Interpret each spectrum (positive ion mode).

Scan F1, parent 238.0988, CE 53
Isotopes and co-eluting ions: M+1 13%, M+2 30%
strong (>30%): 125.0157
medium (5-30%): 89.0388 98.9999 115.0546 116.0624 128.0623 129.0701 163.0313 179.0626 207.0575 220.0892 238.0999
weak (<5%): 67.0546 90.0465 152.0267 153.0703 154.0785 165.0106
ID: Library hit: Ketamine; C13H16ClNO; [M+H]+; CNC1(c2ccccc2Cl)CCCCC1=O. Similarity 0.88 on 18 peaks. RT = 25.9 min.
Peaks: 67.0546 C5H7+; 89.0388 C7H5+; 98.9999 C5H4Cl+; 115.0546 C9H7+; 125.0157 C7H6Cl+ chlorobenzyl; 128.0623 C10H8+•; 129.0701 C10H9+; 152.0267 C8H7ClN+ loss of C5H10O; 163.0313 C10H8Cl+ loss of C3H9NO; 165.0106 C9H6ClO+ loss of C4H11N; 238.0999 C13H17ClNO+ (precursor)

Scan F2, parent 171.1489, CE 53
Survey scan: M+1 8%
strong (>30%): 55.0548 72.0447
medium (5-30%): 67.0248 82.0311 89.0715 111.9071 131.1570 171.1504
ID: C9H19N2O+; most likely C9H18N2O as [M+H]+. No structure assigned. Confidence 0.96. RT = 26.2 min.
Peaks: 55.0548 C4H7+; 72.0447 C3H6NO+ loss of C6H13N; 89.0715 C3H9N2O+ loss of C6H10; 171.1504 C9H19N2O+ (precursor)
Chance of each structure for C9H18N2O [M+H]+: 3-Cyclohexyl-1,1-dimethylurea, CN(C)C(=O)NC1CCCCC1, p=0.32; N,N,4,4,6-pentamethyl-5,6-dihydro-1,3-oxazin-2-amine, CC1CC(C)(C)N=C(N(C)C)O1, p=0.05; not listed, p=0.63

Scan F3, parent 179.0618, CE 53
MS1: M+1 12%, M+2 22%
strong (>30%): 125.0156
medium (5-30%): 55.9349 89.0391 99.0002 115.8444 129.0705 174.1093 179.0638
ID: Composition C11H12Cl+; not identified further. Class: Benzene and substituted derivatives. Confidence 0.99. RT = 26.1 min.
Peaks: 89.0391 C7H5+ loss of C4H7Cl; 99.0002 C5H4Cl+ loss of C6H8; 125.0156 C7H6Cl+ loss of C4H6; 129.0705 C10H9+ loss of CH3Cl; 179.0638 C11H12Cl+ (precursor)
Chance of each structure for C11H13ClO [M+H-H2O]+: 1-(2-chlorophenyl)cyclopentan-1-ol, OC1(c2ccccc2Cl)CCCC1, p=0.03; (2-chlorophenyl)-cyclobutylmethanol, OC(c1ccccc1Cl)C1CCC1, p=0.03; 1-[(2-chlorophenyl)methyl]cyclobutan-1-ol, OC1(Cc2ccccc2Cl)CCC1, p=0.03; (4-chlorophenyl)-cyclobutylmethanol, OC(c1ccc(Cl)cc1)C1CCC1, p=0.03; not listed, p=0.88

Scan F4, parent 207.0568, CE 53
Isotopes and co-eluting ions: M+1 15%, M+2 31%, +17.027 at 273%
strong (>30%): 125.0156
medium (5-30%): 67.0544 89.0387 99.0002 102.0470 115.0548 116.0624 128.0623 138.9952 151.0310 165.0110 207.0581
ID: Composition C12H12ClO+; not identified further. Confidence 0.99. RT = 25.9 min.
Peaks: 67.0544 C5H7+; 89.0387 C7H5+; 99.0002 C5H4Cl+; 115.0548 C9H7+ loss of C3H5ClO; 116.0624 C9H8+•; 125.0156 C7H6Cl+ loss of C5H6O; 128.0623 C10H8+•; 138.9952 C7H4ClO+ loss of C5H8; 151.0310 C9H8Cl+ loss of C3H4O; 165.0110 C9H6ClO+ loss of C3H6; 207.0581 C12H12ClO+ (precursor)

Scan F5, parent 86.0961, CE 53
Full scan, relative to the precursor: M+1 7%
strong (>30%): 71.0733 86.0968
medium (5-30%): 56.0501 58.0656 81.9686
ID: Composition C5H12N+; not identified further. Confidence 1.00. RT = 25.7 min.
Peaks: 56.0501 C3H6N+ loss of C2H6; 58.0656 C3H8N+ loss of C2H4; 86.0968 C5H12N+ (precursor)

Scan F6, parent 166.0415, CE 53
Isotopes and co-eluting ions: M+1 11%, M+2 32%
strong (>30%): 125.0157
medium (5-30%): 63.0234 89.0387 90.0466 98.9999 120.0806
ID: Composition C9H9ClN+; not identified further. Confidence 0.99. RT = 25.9 min.
Peaks: 63.0234 C5H3+; 89.0387 C7H5+ loss of C2H4ClN; 90.0466 C7H6+•; 98.9999 C5H4Cl+ loss of C4H5N; 125.0157 C7H6Cl+ loss of C2H3N

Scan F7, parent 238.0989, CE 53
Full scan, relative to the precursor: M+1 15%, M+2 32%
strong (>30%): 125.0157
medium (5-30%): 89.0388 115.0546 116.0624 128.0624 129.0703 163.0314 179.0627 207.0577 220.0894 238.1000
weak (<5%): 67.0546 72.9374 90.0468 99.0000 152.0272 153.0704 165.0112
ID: Level 2: Ketamine | C13H16ClNO | [M+H]+ | CNC1(c2ccccc2Cl)CCCCC1=O. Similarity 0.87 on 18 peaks. RT = 26.3 min.
Peaks: 67.0546 C5H7+; 89.0388 C7H5+; 99.0000 C5H4Cl+; 115.0546 C9H7+; 125.0157 C7H6Cl+ chlorobenzyl; 128.0624 C10H8+•; 129.0703 C10H9+; 152.0272 C8H7ClN+ loss of C5H10O; 163.0314 C10H8Cl+ loss of C3H9NO; 165.0112 C9H6ClO+ loss of C4H11N; 238.1000 C13H17ClNO+ (precursor)

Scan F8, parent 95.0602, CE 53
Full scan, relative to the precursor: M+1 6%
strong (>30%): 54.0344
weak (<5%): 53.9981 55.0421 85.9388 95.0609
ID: Composition C5H7N2+; not identified further. Confidence 1.00. RT = 26.3 min.
Peaks: 54.0344 C3H4N+ loss of C2H3N; 95.0609 C5H7N2+ (precursor)

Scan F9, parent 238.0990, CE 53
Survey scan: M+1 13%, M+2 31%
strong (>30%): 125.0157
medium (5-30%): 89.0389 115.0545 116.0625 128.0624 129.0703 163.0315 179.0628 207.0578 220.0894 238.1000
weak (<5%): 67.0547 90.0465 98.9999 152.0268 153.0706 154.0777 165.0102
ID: [M+H]+ of Ketamine (C13H16ClNO); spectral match. CNC1(c2ccccc2Cl)CCCCC1=O. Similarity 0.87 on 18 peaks. RT = 26.7 min.
Peaks: 67.0547 C5H7+; 89.0389 C7H5+; 98.9999 C5H4Cl+; 115.0545 C9H7+; 125.0157 C7H6Cl+ chlorobenzyl; 129.0703 C10H9+; 152.0268 C8H7ClN+ loss of C5H10O; 163.0315 C10H8Cl+ loss of C3H9NO; 165.0102 C9H6ClO+ loss of C4H11N; 238.1000 C13H17ClNO+ (precursor)

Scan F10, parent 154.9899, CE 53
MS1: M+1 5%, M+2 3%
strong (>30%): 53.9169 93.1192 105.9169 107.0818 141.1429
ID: Unassigned. RT = 26.1 min

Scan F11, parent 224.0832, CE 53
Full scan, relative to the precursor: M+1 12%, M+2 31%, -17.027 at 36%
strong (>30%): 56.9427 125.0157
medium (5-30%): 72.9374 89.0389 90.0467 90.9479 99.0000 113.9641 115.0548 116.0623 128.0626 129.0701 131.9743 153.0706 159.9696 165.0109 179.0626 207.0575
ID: Composition C12H15ClNO+; not identified further. Class: Benzene and substituted derivatives. Confidence 1.00. RT = 26.0 min.
Peaks: 89.0389 C7H5+; 99.0000 C5H4Cl+; 115.0548 C9H7+; 116.0623 C9H8+•; 125.0157 C7H6Cl+ loss of C5H9NO; 129.0701 C10H9+ loss of C2H6ClNO; 165.0109 C9H6ClO+ loss of C3H9N; 179.0626 C11H12Cl+ loss of CH3NO; 207.0575 C12H12ClO+ loss of NH3

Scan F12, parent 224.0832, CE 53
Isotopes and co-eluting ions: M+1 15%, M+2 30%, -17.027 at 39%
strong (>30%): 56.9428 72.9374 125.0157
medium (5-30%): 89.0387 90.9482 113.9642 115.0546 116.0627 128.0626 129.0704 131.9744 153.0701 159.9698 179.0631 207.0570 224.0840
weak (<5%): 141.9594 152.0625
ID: Composition C12H15ClNO+; not identified further. Confidence 1.00. RT = 26.4 min.
Peaks: 89.0387 C7H5+; 115.0546 C9H7+; 125.0157 C7H6Cl+ loss of C5H9NO; 129.0704 C10H9+ loss of C2H6ClNO; 179.0631 C11H12Cl+ loss of CH3NO; 207.0570 C12H12ClO+ loss of NH3; 224.0840 C12H15ClNO+ (precursor)

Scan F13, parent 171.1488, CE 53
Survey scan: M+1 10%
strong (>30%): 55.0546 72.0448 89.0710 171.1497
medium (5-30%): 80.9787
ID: C9H19N2O+; most likely C9H18N2O as [M+H]+. No structure assigned. Confidence 0.98. RT = 25.9 min.
Peaks: 55.0546 C4H7+; 72.0448 C3H6NO+ loss of C6H13N; 89.0710 C3H9N2O+ loss of C6H10; 171.1497 C9H19N2O+ (precursor)
Chance of each structure for C9H18N2O [M+H]+: 3-Cyclohexyl-1,1-dimethylurea, CN(C)C(=O)NC1CCCCC1, p=0.33; N,N,4,4,6-pentamethyl-5,6-dihydro-1,3-oxazin-2-amine, CC1CC(C)(C)N=C(N(C)C)O1, p=0.05; not listed, p=0.62

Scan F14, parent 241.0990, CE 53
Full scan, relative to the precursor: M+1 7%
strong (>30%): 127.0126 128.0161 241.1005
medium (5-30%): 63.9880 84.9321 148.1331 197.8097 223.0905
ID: No confident match or formula. RT = 25.8 min

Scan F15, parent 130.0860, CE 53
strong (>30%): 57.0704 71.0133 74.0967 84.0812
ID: Composition C6H12NO2+; not identified further. Confidence 1.00. RT = 26.4 min.
Peaks: 57.0704 C4H9+ loss of C2H3NO2; 71.0133 C3H3O2+ loss of C3H9N; 74.0967 C4H12N+ loss of C2O2; 84.0812 C5H10N+ loss of CH2O2
Chance of each structure for C6H11NO2 [M+H]+: Pipecolic acid, O=C(O)C1CCCCN1, p=0.11; not listed, p=0.89

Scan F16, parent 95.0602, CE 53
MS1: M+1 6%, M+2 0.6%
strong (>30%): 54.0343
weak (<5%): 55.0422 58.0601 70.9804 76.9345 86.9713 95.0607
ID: Composition C5H7N2+; not identified further. Confidence 0.97. RT = 25.9 min.
Peaks: 54.0343 C3H4N+ loss of C2H3N; 95.0607 C5H7N2+ (precursor)

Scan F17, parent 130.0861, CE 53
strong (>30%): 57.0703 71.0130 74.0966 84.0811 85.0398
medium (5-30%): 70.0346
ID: C6H12NO2+; most likely C6H11NO2 as [M+H]+. No structure assigned. Confidence 0.91. RT = 26.0 min.
Peaks: 57.0703 C4H9+ loss of C2H3NO2; 71.0130 C3H3O2+ loss of C3H9N; 74.0966 C4H12N+ loss of C2O2; 84.0811 C5H10N+ loss of CH2O2
Chance of each structure for C6H11NO2 [M+H]+: Pipecolic acid, O=C(O)C1CCCCN1, p=0.21; 2-imino-4-methylpentanoic acid, CC(C)CC(=N)C(=O)O, p=0.03; not listed, p=0.76

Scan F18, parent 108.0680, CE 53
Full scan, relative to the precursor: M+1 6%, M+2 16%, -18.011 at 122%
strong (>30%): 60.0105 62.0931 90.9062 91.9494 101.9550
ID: No confident match or formula. RT = 26.3 min

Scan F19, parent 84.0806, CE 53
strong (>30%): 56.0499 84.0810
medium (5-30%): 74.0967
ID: Composition C5H10N+; not identified further. Confidence 1.00. RT = 25.8 min.
Peaks: 56.0499 C3H6N+ loss of C2H4; 84.0810 C5H10N+ (precursor)
Chance of each structure for C5H11NO [M+H-H2O]+: N-Butylformamide, CCCCNC=O, p=0.17; Diethylformamide, CCN(C=O)CC, p=0.03; not listed, p=0.80

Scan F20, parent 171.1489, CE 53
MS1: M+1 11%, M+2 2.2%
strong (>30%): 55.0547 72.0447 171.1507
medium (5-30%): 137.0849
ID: Composition C9H19N2O+; not identified further. Confidence 0.97. RT = 26.6 min.
Peaks: 55.0547 C4H7+; 72.0447 C3H6NO+ loss of C6H13N; 171.1507 C9H19N2O+ (precursor)
Chance of each structure for C9H18N2O [M+H]+: 3-Cyclohexyl-1,1-dimethylurea, CN(C)C(=O)NC1CCCCC1, p=0.25; not listed, p=0.75

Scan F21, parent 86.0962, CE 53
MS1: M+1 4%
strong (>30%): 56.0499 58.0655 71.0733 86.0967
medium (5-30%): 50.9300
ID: Composition C5H12N+; not identified further. Confidence 1.00. RT = 26.5 min.
Peaks: 56.0499 C3H6N+ loss of C2H6; 58.0655 C3H8N+ loss of C2H4; 86.0967 C5H12N+ (precursor)

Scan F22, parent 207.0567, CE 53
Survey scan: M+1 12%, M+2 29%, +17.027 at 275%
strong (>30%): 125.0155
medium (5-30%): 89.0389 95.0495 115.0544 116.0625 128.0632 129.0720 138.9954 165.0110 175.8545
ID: Composition C12H12ClO+; not identified further. Confidence 0.99. RT = 26.3 min.
Peaks: 89.0389 C7H5+; 95.0495 C6H7O+; 115.0544 C9H7+ loss of C3H5ClO; 125.0155 C7H6Cl+ loss of C5H6O; 128.0632 C10H8+•; 138.9954 C7H4ClO+ loss of C5H8; 165.0110 C9H6ClO+ loss of C3H6

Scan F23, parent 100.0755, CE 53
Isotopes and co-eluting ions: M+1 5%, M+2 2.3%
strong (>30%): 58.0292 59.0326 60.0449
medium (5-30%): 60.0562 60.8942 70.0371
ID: Composition C5H10NO+; not identified further. Confidence 1.00. RT = 26.3 min.
Peaks: 58.0292 C2H4NO+ loss of C3H6; 60.0449 C2H6NO+ loss of C3H4

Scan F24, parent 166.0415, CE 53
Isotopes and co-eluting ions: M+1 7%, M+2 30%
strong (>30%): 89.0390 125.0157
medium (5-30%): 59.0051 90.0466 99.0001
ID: Composition C9H9ClN+; not identified further. Confidence 0.99. RT = 26.2 min.
Peaks: 89.0390 C7H5+ loss of C2H4ClN; 90.0466 C7H6+•; 99.0001 C5H4Cl+ loss of C4H5N; 125.0157 C7H6Cl+ loss of C2H3N

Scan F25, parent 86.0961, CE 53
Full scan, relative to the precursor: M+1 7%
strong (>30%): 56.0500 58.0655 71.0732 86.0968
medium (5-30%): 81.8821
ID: Composition C5H12N+; not identified further. Class: Organonitrogen compounds. Confidence 1.00. RT = 26.1 min.
Peaks: 56.0500 C3H6N+ loss of C2H6; 58.0655 C3H8N+ loss of C2H4; 86.0968 C5H12N+ (precursor)

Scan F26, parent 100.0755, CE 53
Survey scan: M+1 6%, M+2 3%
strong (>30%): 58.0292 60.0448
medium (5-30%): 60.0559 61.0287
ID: Composition C5H10NO+; not identified further. Confidence 1.00. RT = 25.9 min.
Peaks: 58.0292 C2H4NO+ loss of C3H6; 60.0448 C2H6NO+ loss of C3H4

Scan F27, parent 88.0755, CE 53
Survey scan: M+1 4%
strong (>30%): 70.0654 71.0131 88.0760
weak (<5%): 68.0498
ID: C4H10NO+; most likely C4H9NO as [M+H]+. No structure assigned. Confidence 0.93. RT = 25.8 min.
Peaks: 70.0654 C4H8N+ loss of H2O; 88.0760 C4H10NO+ (precursor)
Chance of each structure for C4H9NO [M+H]+: 2-(1-Aziridinyl)ethanol, OCCN1CC1, p=0.17; pyrrolidin-3-ol, OC1CCNC1, p=0.06; Morpholine, C1COCCN1, p=0.06; 3-aminobutan-2-one, CC(=O)C(C)N, p=0.04; not listed, p=0.67

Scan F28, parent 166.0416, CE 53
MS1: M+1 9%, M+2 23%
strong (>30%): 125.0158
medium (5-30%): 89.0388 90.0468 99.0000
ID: Composition C9H9ClN+; not identified further. Class: Benzene and substituted derivatives. Confidence 0.99. RT = 26.6 min.
Peaks: 89.0388 C7H5+ loss of C2H4ClN; 90.0468 C7H6+•; 99.0000 C5H4Cl+ loss of C4H5N; 125.0158 C7H6Cl+ loss of C2H3N

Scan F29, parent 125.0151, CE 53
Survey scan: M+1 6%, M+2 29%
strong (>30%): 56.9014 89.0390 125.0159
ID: Composition C7H6Cl+; not identified further. Possibly formed in the source. Confidence 0.97. RT = 26.6 min.
Peaks: 89.0390 C7H5+ loss of HCl; 125.0159 C7H6Cl+ (precursor)

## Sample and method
Source: Rattus norvegicus
Mass spectrometer: Thermo Q Exactive Orbitrap
Study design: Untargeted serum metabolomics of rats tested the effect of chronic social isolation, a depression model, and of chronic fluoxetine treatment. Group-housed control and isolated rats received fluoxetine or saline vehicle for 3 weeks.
Sample: treatment: vehicle (saline); time: 3 weeks treatment; health: chronic social isolation (depression model); material: serum; group: Chronic social isolation
Dataset: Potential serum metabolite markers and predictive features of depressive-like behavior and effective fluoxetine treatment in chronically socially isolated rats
